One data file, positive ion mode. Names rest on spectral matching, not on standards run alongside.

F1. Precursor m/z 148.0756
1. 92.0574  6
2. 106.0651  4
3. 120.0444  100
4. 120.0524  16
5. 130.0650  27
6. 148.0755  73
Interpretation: Composition C9H10NO+; not identified further. RT = 168 s.
Candidates for C9H9NO [M+H]+, with the chance of each: 1-(2-aminophenyl)prop-2-en-1-one, C=CC(=O)c1ccccc1N, p=19%; none of these, p=81%
Assigned peaks: 106.0651: C7H8N+ loss of C2H2O; 120.0444: C7H6NO+ loss of C2H4; 130.0650: C9H8N+ loss of H2O; 148.0755: C9H10NO+ precursor

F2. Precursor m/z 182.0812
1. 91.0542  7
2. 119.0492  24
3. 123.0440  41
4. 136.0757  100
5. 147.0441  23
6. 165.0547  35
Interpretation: C9H11NO3, seen as [M+H]+. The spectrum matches Tyrosine, NC(Cc1ccc(O)cc1)C(=O)O (MSI level 2). Belongs to Organic acids and derivatives / Carboxylic acids and derivatives. RT = 190 s.
Assigned peaks: 91.0542: C7H7+ loss of C2H5NO3; 119.0492: C8H7O+ loss of CH5NO2; 123.0440: C7H7O2+ loss of C2H5NO; 136.0757: C8H10NO+ loss of CH2O2; 147.0441: C9H7O2+ loss of H2O + NH3; 165.0547: C9H9O3+ loss of NH3

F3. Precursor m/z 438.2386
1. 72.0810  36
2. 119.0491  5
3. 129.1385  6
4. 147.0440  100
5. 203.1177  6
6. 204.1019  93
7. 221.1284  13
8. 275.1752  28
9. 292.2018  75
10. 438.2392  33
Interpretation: [M+H]+ of C25H31N3O4. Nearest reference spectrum Dicoumaroyl Spermidine, O=C(C=Cc1ccc(O)cc1)NCCCCNCCCNC(=O)C=Cc1ccc(O)cc1; the fit is partial, so an isomer is as likely. RT = 165 s.
Assigned peaks: 72.0810: C4H10N+; 119.0491: C8H7O+; 129.1385: C7H17N2+; 147.0440: C9H7O2+; 203.1177: C12H15N2O+; 204.1019: C12H14NO2+; 221.1284: C12H17N2O2+; 275.1752: C16H23N2O2+; 292.2018: C16H26N3O2+; 438.2392: C25H32N3O4+ precursor

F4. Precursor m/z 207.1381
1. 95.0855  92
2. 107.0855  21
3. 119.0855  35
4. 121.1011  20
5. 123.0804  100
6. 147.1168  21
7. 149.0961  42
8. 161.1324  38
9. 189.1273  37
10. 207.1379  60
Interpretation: Composition C13H19O2+; not identified further. RT = 159 s.
Candidates for C13H18O2 [M+H]+, with the chance of each: 4-Oxo-b-ionone, CC(=O)C=CC1=C(C)C(=O)CCC1(C)C, p=8%; 3,5,5-trimethyl-4-[(E)-3-oxobut-1-enyl]cyclohex-2-en-1-one, CC(=O)C=CC1C(C)=CC(=O)CC1(C)C, p=5%; none of these, p=87%
Assigned peaks: 95.0855: C7H11+; 107.0855: C8H11+; 119.0855: C9H11+ loss of C4H8O2; 123.0804: C8H11O+ loss of C5H8O; 147.1168: C11H15+ loss of C2H4O2; 149.0961: C10H13O+ loss of C3H6O; 161.1324: C12H17+ loss of CH2O2; 189.1273: C13H17O+ loss of H2O; 207.1379: C13H19O2+ precursor

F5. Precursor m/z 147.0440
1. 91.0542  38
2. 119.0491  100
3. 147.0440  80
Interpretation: Composition C9H7O2+; not identified further. RT = 160 s.
Assigned peaks: 91.0542: C7H7+ loss of C2O2; 119.0491: C8H7O+ loss of CO; 147.0440: C9H7O2+ precursor

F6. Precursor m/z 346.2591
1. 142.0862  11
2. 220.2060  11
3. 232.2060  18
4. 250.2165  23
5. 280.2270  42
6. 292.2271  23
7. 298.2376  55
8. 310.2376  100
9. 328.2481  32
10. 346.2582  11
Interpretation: C18H36NO5+; most likely C18H35NO5 as [M+H]+. No structure assigned. RT = 215 s.
Assigned peaks: 142.0862: C7H12NO2+; 220.2060: C15H26N+; 232.2060: C16H26N+; 250.2165: C16H28NO+ loss of C2H8O4; 280.2270: C17H30NO2+ loss of CH6O3; 292.2271: C18H30NO2+ loss of 3 H2O; 298.2376: C17H32NO3+ loss of CH4O2; 310.2376: C18H32NO3+ loss of 2 H2O; 328.2481: C18H34NO4+ loss of H2O; 346.2582: C18H36NO5+ precursor

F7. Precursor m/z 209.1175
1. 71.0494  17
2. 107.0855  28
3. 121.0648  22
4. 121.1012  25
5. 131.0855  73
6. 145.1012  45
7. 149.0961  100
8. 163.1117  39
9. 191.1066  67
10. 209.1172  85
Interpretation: Composition C12H17O3+; not identified further. RT = 153 s.
Assigned peaks: 71.0494: C4H7O+; 107.0855: C8H11+; 121.0648: C8H9O+ loss of C4H8O2; 131.0855: C10H11+ loss of C2H6O3; 145.1012: C11H13+ loss of CH2O2 + H2O; 149.0961: C10H13O+ loss of C2H4O2; 163.1117: C11H15O+ loss of CH2O2; 191.1066: C12H15O2+ loss of H2O; 209.1172: C12H17O3+ precursor

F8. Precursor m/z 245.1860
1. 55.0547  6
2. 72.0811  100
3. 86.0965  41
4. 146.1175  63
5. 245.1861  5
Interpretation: C12H25N2O3+; most likely C12H24N2O3 as [M+H]+. No structure assigned. Likely class: Carboxylic acids and derivatives. RT = 162 s.
Assigned peaks: 55.0547: C4H7+; 72.0811: C4H10N+; 86.0965: C5H12N+; 146.1175: C7H16NO2+ loss of C5H9NO; 245.1861: C12H25N2O3+ precursor

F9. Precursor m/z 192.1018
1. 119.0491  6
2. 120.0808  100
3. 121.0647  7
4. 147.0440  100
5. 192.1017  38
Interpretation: Composition C11H14NO2+; not identified further. RT = 174 s.
Assigned peaks: 119.0491: C8H7O+ loss of C3H7NO; 120.0808: C8H10N+ loss of C3H4O2; 121.0647: C8H9O+ loss of C3H5NO; 147.0440: C9H7O2+ loss of C2H7N; 192.1017: C11H14NO2+ precursor

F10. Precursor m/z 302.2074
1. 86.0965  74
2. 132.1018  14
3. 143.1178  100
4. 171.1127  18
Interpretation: C14H28N3O4+; most likely C14H27N3O4 as [M+H]+. No structure assigned. RT = 167 s.
Candidates for C14H27N3O4 [M+H]+, with the chance of each: Gly-Ile-Ile, CCC(C)C(NC(=O)C(NC(=O)CN)C(C)CC)C(=O)O, p=17%; Gly-Leu-Ile, CCC(C)C(NC(=O)C(CC(C)C)NC(=O)CN)C(=O)O, p=5%; Gly-Ile-Leu, CCC(C)C(NC(=O)CN)C(=O)NC(CC(C)C)C(=O)O, p=4%; none of these, p=74%
Assigned peaks: 86.0965: C5H12N+; 132.1018: C6H14NO2+; 143.1178: C7H15N2O+; 171.1127: C8H15N2O2+

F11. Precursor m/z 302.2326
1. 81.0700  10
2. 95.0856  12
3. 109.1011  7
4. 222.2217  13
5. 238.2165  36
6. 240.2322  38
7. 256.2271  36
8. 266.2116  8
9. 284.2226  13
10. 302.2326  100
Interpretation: Composition C16H32NO4+; not identified further. RT = 214 s.
Assigned peaks: 81.0700: C6H9+; 95.0856: C7H11+; 109.1011: C8H13+; 222.2217: C15H28N+ loss of CH4O4; 238.2165: C15H28NO+ loss of CH2O2 + H2O; 240.2322: C15H30NO+ loss of CH2O3; 256.2271: C15H30NO2+ loss of CH2O2; 266.2116: C16H28NO2+ loss of 2 H2O; 284.2226: C16H30NO3+ loss of H2O; 302.2326: C16H32NO4+ precursor

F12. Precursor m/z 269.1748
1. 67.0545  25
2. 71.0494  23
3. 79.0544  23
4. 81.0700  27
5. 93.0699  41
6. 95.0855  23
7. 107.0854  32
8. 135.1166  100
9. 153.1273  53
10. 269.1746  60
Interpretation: Composition C15H25O4+; not identified further. RT = 209 s.
Assigned peaks: 67.0545: C5H7+; 71.0494: C4H7O+; 79.0544: C6H7+; 81.0700: C6H9+; 93.0699: C7H9+; 95.0855: C7H11+; 107.0854: C8H11+; 153.1273: C10H17O+; 269.1746: C15H25O4+ precursor

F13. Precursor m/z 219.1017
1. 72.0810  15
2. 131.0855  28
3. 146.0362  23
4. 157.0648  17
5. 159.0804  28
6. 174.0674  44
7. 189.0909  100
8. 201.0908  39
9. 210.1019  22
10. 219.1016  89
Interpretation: Composition C13H15O3+; not identified further. RT = 190 s.
Assigned peaks: 131.0855: C10H11+ loss of C3H4O3; 146.0362: C9H6O2+•; 157.0648: C11H9O+ loss of C2H6O2; 159.0804: C11H11O+ loss of C2H4O2; 174.0674: C11H10O2+•; 189.0909: C12H13O2+ loss of CH2O; 201.0908: C13H13O2+ loss of H2O; 219.1016: C13H15O3+ precursor

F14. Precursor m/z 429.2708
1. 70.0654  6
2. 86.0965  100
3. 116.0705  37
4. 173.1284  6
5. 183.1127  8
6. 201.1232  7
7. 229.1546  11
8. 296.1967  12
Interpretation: C20H37N4O6+; most likely C20H36N4O6 as [M+H]+. No structure assigned. RT = 182 s.
Assigned peaks: 70.0654: C4H8N+; 86.0965: C5H12N+; 116.0705: C5H10NO2+; 173.1284: C8H17N2O2+; 183.1127: C9H15N2O2+; 201.1232: C9H17N2O3+; 229.1546: C11H21N2O3+; 296.1967: C15H26N3O3+

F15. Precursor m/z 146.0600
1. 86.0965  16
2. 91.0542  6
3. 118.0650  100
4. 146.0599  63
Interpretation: Composition C9H8NO+; not identified further. RT = 181 s.
Assigned peaks: 91.0542: C7H7+ loss of C2HNO; 118.0650: C8H8N+ loss of CO; 146.0599: C9H8NO+ precursor

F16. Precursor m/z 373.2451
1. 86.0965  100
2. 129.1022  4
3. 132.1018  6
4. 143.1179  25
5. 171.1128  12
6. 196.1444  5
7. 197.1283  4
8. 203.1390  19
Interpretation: C17H33N4O5+; most likely C17H32N4O5 as [M+H]+. No structure assigned. RT = 159 s.
Assigned peaks: 86.0965: C5H12N+; 129.1022: C6H13N2O+; 132.1018: C6H14NO2+; 143.1179: C7H15N2O+; 171.1128: C8H15N2O2+; 196.1444: C10H18N3O+; 197.1283: C10H17N2O2+; 203.1390: C9H19N2O3+

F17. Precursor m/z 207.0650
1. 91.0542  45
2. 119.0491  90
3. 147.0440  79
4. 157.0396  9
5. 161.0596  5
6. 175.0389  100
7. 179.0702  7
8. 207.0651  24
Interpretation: Composition C11H11O4+; not identified further. RT = 182 s.
Assigned peaks: 91.0542: C7H7+; 119.0491: C8H7O+ loss of C3H4O3; 147.0440: C9H7O2+ loss of C2H4O2; 161.0596: C10H9O2+ loss of CH2O2; 175.0389: C10H7O3+ loss of CH4O; 179.0702: C10H11O3+ loss of CO; 207.0651: C11H11O4+ precursor

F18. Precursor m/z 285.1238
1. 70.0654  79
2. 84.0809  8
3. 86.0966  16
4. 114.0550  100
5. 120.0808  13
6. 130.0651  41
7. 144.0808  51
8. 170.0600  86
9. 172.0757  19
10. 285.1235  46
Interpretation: Composition C16H17N2O3+; not identified further. Likely class: Carboxylic acids and derivatives. RT = 153 s.
Candidates for C16H18N2O4 [M+H-H2O]+, with the chance of each: O=C(O)C1CCCN1C(=O)C(O)Cc1c[nH]c2ccccc12 (in silico), p=13%; none of these, p=87%
Assigned peaks: 70.0654: C4H8N+; 84.0809: C5H10N+; 114.0550: C5H8NO2+; 120.0808: C8H10N+; 130.0651: C9H8N+; 144.0808: C10H10N+; 170.0600: C11H8NO+; 172.0757: C11H10NO+; 285.1235: C16H17N2O3+ precursor

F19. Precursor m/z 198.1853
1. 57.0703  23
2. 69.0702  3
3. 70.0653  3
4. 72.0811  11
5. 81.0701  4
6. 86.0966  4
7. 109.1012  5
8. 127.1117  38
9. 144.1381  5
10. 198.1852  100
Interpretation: Composition C12H24NO+; not identified further. RT = 201 s.
Assigned peaks: 57.0703: C4H9+; 69.0702: C5H9+; 70.0653: C4H8N+; 72.0811: C4H10N+; 81.0701: C6H9+; 86.0966: C5H12N+; 109.1012: C8H13+ loss of C4H11NO; 127.1117: C8H15O+ loss of C4H9N; 144.1381: C8H18NO+ loss of C4H6; 198.1852: C12H24NO+ precursor

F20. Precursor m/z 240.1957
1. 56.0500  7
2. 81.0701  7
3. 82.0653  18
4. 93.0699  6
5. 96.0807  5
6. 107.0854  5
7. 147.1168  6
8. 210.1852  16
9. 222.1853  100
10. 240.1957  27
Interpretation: Composition C14H26NO2+; not identified further. RT = 185 s.
Assigned peaks: 56.0500: C3H6N+; 81.0701: C6H9+; 82.0653: C5H8N+; 93.0699: C7H9+; 96.0807: C6H10N+; 107.0854: C8H11+; 147.1168: C11H15+ loss of C3H11NO2; 210.1852: C13H24NO+ loss of CH2O; 222.1853: C14H24NO+ loss of H2O; 240.1957: C14H26NO2+ precursor

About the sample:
Source given for the study: environmental samples
Instrument: Q Exactive
Sample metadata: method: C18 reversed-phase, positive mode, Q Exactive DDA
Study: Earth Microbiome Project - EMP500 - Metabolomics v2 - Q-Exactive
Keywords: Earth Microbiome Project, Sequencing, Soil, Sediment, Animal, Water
